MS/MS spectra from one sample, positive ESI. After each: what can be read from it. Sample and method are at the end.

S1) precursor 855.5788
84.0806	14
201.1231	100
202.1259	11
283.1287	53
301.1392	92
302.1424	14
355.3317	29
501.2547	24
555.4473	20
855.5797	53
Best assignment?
No confident match or formula. Eluted at 12.8 min.

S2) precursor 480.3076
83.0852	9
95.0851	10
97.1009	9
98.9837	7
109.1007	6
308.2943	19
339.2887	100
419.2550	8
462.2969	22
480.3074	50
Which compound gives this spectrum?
lysophosphatidylethanolamine; LPE 18:1; C23H46NO7P; [M+H]+. Eluted at 13.0 min.
Fragment ions: 83.0852 C6H11+; 95.0851 C7H11+; 97.1009 C7H13+; 98.9837 H4O4P+; 109.1007 C8H13+; 308.2943 C20H38NO+; 339.2887 C21H39O3+; 419.2550 C21H40O6P+ loss of C2H7NO; 462.2969 C23H45NO6P+ loss of H2O; 480.3074 C23H47NO7P+ precursor

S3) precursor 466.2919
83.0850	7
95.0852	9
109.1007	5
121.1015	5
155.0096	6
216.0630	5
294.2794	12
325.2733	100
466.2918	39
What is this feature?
Fragments are those of a lysophosphatidylethanolamine. Mass fits LPE 17:1, C22H44NO7P, as [M+H]+. Eluted at 12.5 min.
Fragment ions: 83.0850 C6H11+; 95.0852 C7H11+; 109.1007 C8H13+; 121.1015 C9H13+; 155.0096 C3H8O5P+; 216.0630 C5H15NO6P+; 294.2794 C19H36NO+; 325.2733 C20H37O3+; 466.2918 C22H45NO7P+ precursor

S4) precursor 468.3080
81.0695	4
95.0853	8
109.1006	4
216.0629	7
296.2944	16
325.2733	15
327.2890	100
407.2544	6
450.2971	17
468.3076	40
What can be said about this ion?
[M+H]+ of LPE 17:0, C22H46NO7P (rule-based lipid annotation). Eluted at 13.1 min.
Fragment ions: 81.0695 C6H9+; 95.0853 C7H11+; 109.1006 C8H13+; 216.0629 C5H15NO6P+; 296.2944 C19H38NO+; 325.2733 C20H37O3+; 327.2890 C20H39O3+; 407.2544 C20H40O6P+ loss of C2H7NO; 450.2971 C22H45NO6P+ loss of H2O; 468.3076 C22H47NO7P+ precursor

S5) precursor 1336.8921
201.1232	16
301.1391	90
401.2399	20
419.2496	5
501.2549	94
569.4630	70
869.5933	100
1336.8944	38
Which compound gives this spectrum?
Not annotated. Eluted at 13.2 min.

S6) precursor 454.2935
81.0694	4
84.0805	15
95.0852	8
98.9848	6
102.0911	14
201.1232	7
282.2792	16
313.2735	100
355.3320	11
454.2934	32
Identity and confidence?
lysophosphatidylethanolamine; LPE 16:0; C21H44NO7P; [M+H]+. Eluted at 12.8 min.
Fragment ions: 81.0694 C6H9+; 84.0805 C5H10N+; 95.0852 C7H11+; 98.9848 H4O4P+; 102.0911 C5H12NO+; 282.2792 C18H36NO+; 313.2735 C19H37O3+; 454.2934 C21H45NO7P+ precursor

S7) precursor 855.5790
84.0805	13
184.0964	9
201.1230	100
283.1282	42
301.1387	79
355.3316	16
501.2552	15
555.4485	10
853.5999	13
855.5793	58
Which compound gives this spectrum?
Unknown. Eluted at 13.0 min.

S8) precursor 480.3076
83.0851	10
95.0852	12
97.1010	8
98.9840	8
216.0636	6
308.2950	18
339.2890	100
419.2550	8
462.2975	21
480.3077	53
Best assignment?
[M+H]+ of LPE 18:1, C23H46NO7P (rule-based lipid annotation). Eluted at 13.0 min.
Fragment ions: 83.0851 C6H11+; 95.0852 C7H11+; 97.1010 C7H13+; 98.9840 H4O4P+; 216.0636 C5H15NO6P+; 308.2950 C20H38NO+; 339.2890 C21H39O3+; 419.2550 C21H40O6P+ loss of C2H7NO; 462.2975 C23H45NO6P+ loss of H2O; 480.3077 C23H47NO7P+ precursor

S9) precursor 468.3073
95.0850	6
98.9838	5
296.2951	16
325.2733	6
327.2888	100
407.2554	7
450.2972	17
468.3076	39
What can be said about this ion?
Lipid: LPE 17:0 (C22H46NO7P, [M+H]+). Eluted at 13.1 min.
Fragment ions: 95.0850 C7H11+; 98.9838 H4O4P+; 296.2951 C19H38NO+; 325.2733 C20H37O3+; 327.2888 C20H39O3+; 407.2554 C20H40O6P+ loss of C2H7NO; 450.2972 C22H45NO6P+ loss of H2O; 468.3076 C22H47NO7P+ precursor

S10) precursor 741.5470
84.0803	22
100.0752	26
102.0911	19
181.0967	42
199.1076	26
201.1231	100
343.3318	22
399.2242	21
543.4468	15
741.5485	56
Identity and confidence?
Unassigned. Eluted at 13.1 min.

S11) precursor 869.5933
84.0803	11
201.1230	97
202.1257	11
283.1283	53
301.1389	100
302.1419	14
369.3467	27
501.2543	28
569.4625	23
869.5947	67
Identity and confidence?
Unassigned. Eluted at 13.1 min.

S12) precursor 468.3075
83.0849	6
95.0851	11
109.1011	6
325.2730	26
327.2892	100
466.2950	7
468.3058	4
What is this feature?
Fragments are those of a lysophosphatidylethanolamine. Mass fits LPE 17:0, C22H46NO7P, as [M+H]+. The spectrum gives chain length, not branching or attachment site. Eluted at 12.9 min.
Fragment ions: 83.0849 C6H11+; 95.0851 C7H11+; 109.1011 C8H13+; 325.2730 C20H37O3+; 327.2892 C20H39O3+; 468.3058 C22H47NO7P+ precursor

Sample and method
Organism or sample type: Pleionea
Mass spectrometer: impact II
Preparation in this study: Cultures on agar or in broth extracted with 2:2:1 MeOH:EtOAc:H2O, wet or lyophilized; LC-MS/MS on a Bruker impact II QTOF.
Sample: medium: agar; extract: Lyophilized; strain: CnH1-48
Dataset: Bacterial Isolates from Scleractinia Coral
